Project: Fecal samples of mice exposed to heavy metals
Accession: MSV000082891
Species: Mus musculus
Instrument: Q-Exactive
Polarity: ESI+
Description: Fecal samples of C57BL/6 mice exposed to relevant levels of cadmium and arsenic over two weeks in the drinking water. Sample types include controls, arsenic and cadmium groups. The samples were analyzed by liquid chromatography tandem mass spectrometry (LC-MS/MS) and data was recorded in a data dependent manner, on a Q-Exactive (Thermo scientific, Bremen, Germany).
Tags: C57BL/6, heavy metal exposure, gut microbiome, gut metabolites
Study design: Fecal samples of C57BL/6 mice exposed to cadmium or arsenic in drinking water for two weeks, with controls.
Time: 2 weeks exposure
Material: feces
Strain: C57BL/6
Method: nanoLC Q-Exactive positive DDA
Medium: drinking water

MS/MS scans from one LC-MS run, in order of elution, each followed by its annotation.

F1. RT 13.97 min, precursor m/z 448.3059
97.0654[0.30] <C6H9O+>
145.1013[0.24] <C11H13+>
147.1171[0.19] <C11H15+>
159.1170[0.23] <C12H15+>
177.1277[0.30] <C12H17O+>
309.2579[0.34] <C23H33+ loss of C3H9NO5>
335.2374[0.83] <C24H31O+ loss of C2H11NO4>
353.2480[1.00] <C24H33O2+ loss of C2H9NO3>
371.2586[0.42] <C24H35O3+ loss of C2H7NO2>
389.2692[0.19] <C24H37O4+ loss of C2H5NO>
Interpretation: Ion formula C26H42NO5+; adduct and structure open. Likely class: Steroids and steroid derivatives.

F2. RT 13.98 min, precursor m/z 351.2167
95.0879[0.07]
134.0986[0.08]
205.1225[0.06]
241.1952[0.26] <C18H25+ loss of C2H6O5>
259.1700[0.09]
259.2061[0.06] <C18H27O+ loss of C2H4O4>
269.1903[0.17] <C19H25O+ loss of CH6O4>
287.2009[1.00] <C19H27O2+ loss of CH2O2 + H2O>
333.2042[0.06]
351.2139[0.26] <C20H31O5+ (precursor)>
Interpretation: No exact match. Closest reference: Gibberellin A12, C=C1CC23CC1CCC2C1(C)CCCC(C)(C(=O)O)C1C3C(=O)O ([M+H]+ 333.2060), shifted by +18.0106 (+H2O). Ion formula C20H31O5+. The formula is firmer than the structure.

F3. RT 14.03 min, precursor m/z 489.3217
95.0861[0.40] <C7H11+>
119.0859[0.43] <C9H11+>
133.1016[0.54] <C10H13+>
145.1015[0.39] <C11H13+>
147.1171[0.38] <C11H15+>
159.1171[0.61] <C12H15+>
161.1328[1.00] <C12H17+>
173.1329[0.65] <C13H17+>
175.1485[0.42] <C13H19+>
187.1486[0.67] <C14H19+>
Interpretation: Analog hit: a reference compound | CC1CCC2(C(=O)O)CCC3(C)C(=CCC4C5(C)C(O)C(O)C(O)C(C)(C)C5CCC43C)C2C1(C)O | [M+H]+ | delta -16.0313 | -CH4. Ion C29H45O6+, neutral C29H44O6. The link is tentative.

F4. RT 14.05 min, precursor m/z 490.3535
149.0964[0.96] <C10H13O+>
161.1327[0.44] <C12H17+>
173.1329[0.41] <C13H17+>
187.1485[0.47] <C14H19+>
217.1591[0.35] <C15H21O+>
233.1539[0.40] <C15H21O2+>
409.3115[0.65] <C28H41O2+ loss of CH7NO3>
427.3218[1.00] <C28H43O3+ loss of CH5NO2>
455.3165[0.53] <C29H43O4+ loss of H2O + NH3>
473.3278[0.40] <C29H45O5+ loss of NH3>
Interpretation: Ion formula C29H48NO5+; adduct and structure open.

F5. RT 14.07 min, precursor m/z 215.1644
69.0707[0.23] <C5H9+ loss of C7H14O3>
81.0706[0.50] <C6H9+ loss of C6H14O3>
83.0862[0.28] <C6H11+ loss of C6H12O3>
95.0861[1.00] <C7H11+ loss of C5H12O3>
109.1017[0.52] <C8H13+ loss of C4H10O3>
121.1016[0.27] <C9H13+ loss of C3H10O3>
123.0809[0.22]
151.1484[0.56] <C11H19+ loss of CH2O2 + H2O>
161.1329[0.24] <C12H17+ loss of 3 H2O>
215.1639[0.53] <C12H23O3+ (precursor)>
Interpretation: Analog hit: Dodecanedioic acid | O=C(O)CCCCCCCCCCC(=O)O | [M+H-H2O]+ | delta +2.0157 | +H2. Ion formula C12H23O3+. The link is tentative.

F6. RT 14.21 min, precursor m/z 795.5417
159.1170[0.04]
317.2269[0.05] <C24H29+>
335.2373[0.28] <C24H31O+>
343.2635[0.08] <C23H35O2+>
353.2476[0.83] <C24H33O2+>
371.2580[1.00] <C24H35O3+>
372.2618[0.04]
389.2689[0.23] <C24H37O4+>
723.5002[0.05] <C48H67O5+ loss of H8O4>
741.5096[0.13] <C48H69O6+ loss of 3 H2O>
Interpretation: Best ion formula, uncertain: C48H75O9+. Another ion of the same compound would help confirm this.

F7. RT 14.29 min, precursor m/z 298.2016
76.0401[0.40] <C2H6NO2+>
81.0706[0.38] <C6H9+>
85.0655[0.32] <C5H9O+>
95.0862[0.76] <C7H11+>
107.0860[0.43] <C8H11+ loss of C8H17NO4>
109.1017[1.00] <C8H13+ loss of C8H15NO4>
121.1016[0.53] <C9H13+ loss of C7H15NO4>
149.1328[0.94] <C11H17+ loss of C5H11NO4>
167.1434[0.47] <C11H19O+ loss of C5H9NO3>
177.1642[0.54] <C13H21+ loss of C3H7NO4>
Interpretation: Ion formula C16H28NO4+; adduct and structure open.

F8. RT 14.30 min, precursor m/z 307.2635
85.0655[0.14] <C5H9O+>
111.0809[1.00] <C7H11O+ loss of C13H24O>
131.0858[0.19] <C10H11+ loss of C10H24O2>
145.1013[0.10] <C11H13+ loss of C9H22O2>
149.0963[0.14] <C10H13O+ loss of C10H22O>
163.1120[0.08] <C11H15O+ loss of C9H20O>
167.1071[0.07] <C10H15O2+ loss of C10H20>
191.1070[0.20]
209.1176[0.19]
271.1699[0.07]
Interpretation: Ion formula C20H35O2+; adduct and structure open.

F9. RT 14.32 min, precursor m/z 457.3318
95.0861[1.00] <C7H11+>
107.0860[0.54] <C8H11+>
109.1017[0.52] <C8H13+>
147.1171[0.59] <C11H15+>
163.1484[0.53] <C12H19+>
173.1329[0.65] <C13H17+>
175.1485[0.69] <C13H19+>
187.1485[0.73] <C14H19+>
189.1641[0.70] <C14H21+>
201.1644[0.55] <C15H21+>
Interpretation: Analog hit: Asiatic Acid | CC1CCC2(C(=O)O)CCC3(C)C(=CCC4C5(C)CC(O)C(O)C(C)(CO)C5CCC43C)C2C1C | [M+H-H2O]+ | delta -14.0157 | -CH2. That gives C29H45O4+. The formula is firmer than the structure.

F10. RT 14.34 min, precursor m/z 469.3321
95.0861[0.49] <C7H11+>
105.0703[0.42] <C8H9+>
133.1015[0.45] <C10H13+>
145.1014[0.69] <C11H13+>
157.1015[0.71]
159.1171[1.00] <C12H15+>
161.1327[0.79] <C12H17+>
171.1172[0.81] <C13H15+>
235.1698[0.51] <C15H23O2+>
469.3345[0.47] <C30H45O4+ (precursor)>
Interpretation: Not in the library, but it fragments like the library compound (CC(=CCCC(C)C1CCC2(C)C3=CCC4C(C)(C)C(=O)CCC4(C)C3CCC12C)C(=O)O) offset by +13.9793 = +O -H2. Formula C30H44O4, [M+H]+. Treat the relationship as a lead only.

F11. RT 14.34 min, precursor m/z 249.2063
57.0708[0.36] <C4H9+ loss of C9H20O4>
59.0500[1.00] <C3H7O+ loss of C10H22O3>
93.0705[0.11] <C7H9+ loss of C6H20O4>
107.0860[0.06] <C8H11+ loss of C5H18O4>
109.1016[0.06] <C8H13+ loss of C5H16O4>
135.1171[0.09] <C10H15+ loss of C3H14O4>
137.0600[0.16]
161.0965[0.10]
175.1121[0.07]
203.1433[0.06]
Interpretation: Likely formula C13H28O4 ([M+H]+, ion C13H29O4+).
Candidates for C13H28O4 [M+H]+, with the chance of each: 2-[2-(2-butoxypropoxy)propoxy]propan-1-ol, CCCCOC(C)COC(C)COC(C)CO 6%; 3-[3-(3-butoxypropoxy)propoxy]propan-1-ol, CCCCOCCCOCCCOCCCO 6%; something else 88%

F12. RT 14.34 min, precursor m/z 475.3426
95.0861[1.00] <C7H11+>
109.1015[0.59] <C8H13+>
121.1015[0.63] <C9H13+>
147.1170[0.71] <C11H15+>
159.1170[0.59] <C12H15+>
173.1327[0.83] <C13H17+>
175.1485[0.92] <C13H19+>
187.1484[0.86] <C14H19+>
189.1641[0.71] <C14H21+>
201.1641[0.74] <C15H21+>
Interpretation: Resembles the [M+H]+ spectrum of Platanic acid (CC(=O)C1CCC2(C(=O)O)CCC3(C)C(CCC4C5(C)CCC(O)C(C)(C)C5CCC43C)C12, m/z 459.3469); the precursor differs by +O. Ion C29H47O5+, neutral C29H46O5. Likely change: an extra oxygen (hydroxylated or oxidized form). The scaffold is a hypothesis.

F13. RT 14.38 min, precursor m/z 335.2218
81.0707[0.37] <C6H9+>
95.0862[0.43] <C7H11+>
107.0860[0.37] <C8H11+>
109.1017[0.43] <C8H13+>
133.1013[0.40] <C10H13+>
159.1171[0.39] <C12H15+ loss of C8H16O4>
253.1955[0.57] <C19H25+ loss of CH6O4>
271.2064[0.40] <C19H27O+ loss of CH2O2 + H2O>
299.2008[1.00] <C20H27O2+ loss of 2 H2O>
335.2227[0.54] <C20H31O4+ (precursor)>
Interpretation: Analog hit: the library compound | CC1CCC2(CO)C(C(=O)O)=CCCC2C1(C)CCC(CO)CCO | [M+H-H2O]+ | delta -2.0157 | -H2. Ion formula C20H31O4+. The scaffold is a hypothesis.

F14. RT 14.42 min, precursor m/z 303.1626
95.0861[0.14] <C7H11+>
123.0808[0.14] <C8H11O+ loss of C7H16O3S>
135.1171[0.17] <C10H15+ loss of C5H12O4S>
173.1329[0.13] <C13H17+ loss of C2H10O4S>
191.1434[0.36] <C13H19O+ loss of C2H8O3S>
209.1541[0.22] <C13H21O2+ loss of C2H6O2S>
219.1383[1.00] <C14H19O2+ loss of CH8O2S>
237.1488[0.18] <C14H21O3+ loss of CH6OS>
267.1419[0.14] <C15H23O2S+ loss of 2 H2O>
303.1628[0.34] <C15H27O4S+ (precursor)>
Interpretation: Best ion formula, uncertain: C15H27O4S+.

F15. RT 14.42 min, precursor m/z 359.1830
81.0706[0.09] <C6H9+>
95.0861[0.09] <C7H11+>
107.0861[0.05] <C8H11+>
109.0653[0.11] <C7H9O+>
109.1016[0.08] <C8H13+>
111.0809[0.12] <C7H11O+>
121.1017[0.07] <C9H13+>
149.1327[0.05] <C11H17+>
341.1730[0.19] <C19H26NaO4+ loss of H2O>
359.1832[1.00] <C19H28NaO5+ (precursor)>
Interpretation: Likely formula C19H28O5 ([M+Na]+, ion C19H28NaO5+).

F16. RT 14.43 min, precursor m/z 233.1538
83.0862[0.27] <C6H11+ loss of C9H10O2>
93.0706[0.13] <C7H9+ loss of C8H12O2>
95.0861[0.08] <C7H11+ loss of C8H10O2>
109.1017[0.06] <C8H13+ loss of C7H8O2>
119.0860[0.05] <C9H11+ loss of C6H10O2>
121.0652[1.00] <C8H9O+ loss of C7H12O>
135.0808[0.10] <C9H11O+ loss of C6H10O>
187.1487[0.08] <C14H19+ loss of CH2O2>
215.1435[0.32] <C15H19O+ loss of H2O>
233.1539[0.41] <C15H21O2+ (precursor)>
Interpretation: Ion formula C15H21O2+; adduct and structure open.

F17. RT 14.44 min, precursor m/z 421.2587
93.0705[0.06] <C7H9+>
95.0861[0.32] <C7H11+>
116.0710[0.06]
139.0757[0.09] <C8H11O2+>
199.1485[0.11] <C15H19+>
201.1643[0.10] <C15H21+>
278.1867[0.16]
321.2218[0.21] <C23H29O+ loss of CH8O5>
339.2324[1.00] <C23H31O2+ loss of CH6O4>
357.2429[0.47] <C23H33O3+ loss of CH2O2 + H2O>
Interpretation: Likely formula C24H36O6 ([M+H]+, ion C24H37O6+).

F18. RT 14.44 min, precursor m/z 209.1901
69.0707[0.55] <C5H9+ loss of C9H16O>
81.0706[0.61] <C6H9+ loss of C8H16O>
95.0861[1.00] <C7H11+ loss of C7H14O>
107.0860[0.45] <C8H11+ loss of C6H14O>
109.0652[0.42] <C7H9O+ loss of C7H16>
109.1017[0.81] <C8H13+ loss of C6H12O>
121.1016[0.43] <C9H13+ loss of C5H12O>
135.1171[0.65] <C10H15+ loss of C4H10O>
191.1434[0.39]
209.1904[0.45] <C14H25O+ (precursor)>
Interpretation: Ion formula C14H25O+; adduct and structure open.

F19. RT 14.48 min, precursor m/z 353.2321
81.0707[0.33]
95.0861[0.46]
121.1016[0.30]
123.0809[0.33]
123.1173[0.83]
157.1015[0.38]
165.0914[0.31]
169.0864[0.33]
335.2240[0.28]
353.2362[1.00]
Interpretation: Unknown.

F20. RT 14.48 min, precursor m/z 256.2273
81.0705[0.20] <C6H9+ loss of C9H21NO2>
95.0862[0.23] <C7H11+ loss of C8H19NO2>
107.0860[0.18] <C8H11+ loss of C7H19NO2>
121.1015[1.00] <C9H13+ loss of C6H17NO2>
135.1171[0.16] <C10H15+ loss of C5H15NO2>
175.1484[0.27] <C13H19+ loss of C2H11NO2>
196.1416[0.17]
203.1799[0.28] <C15H23+ loss of 2 H2O + NH3>
221.1550[0.27]
221.1902[0.57] <C15H25O+ loss of H2O + NH3>
Interpretation: Likely formula C15H26O2 ([M+NH4]+, ion C15H30NO2+).
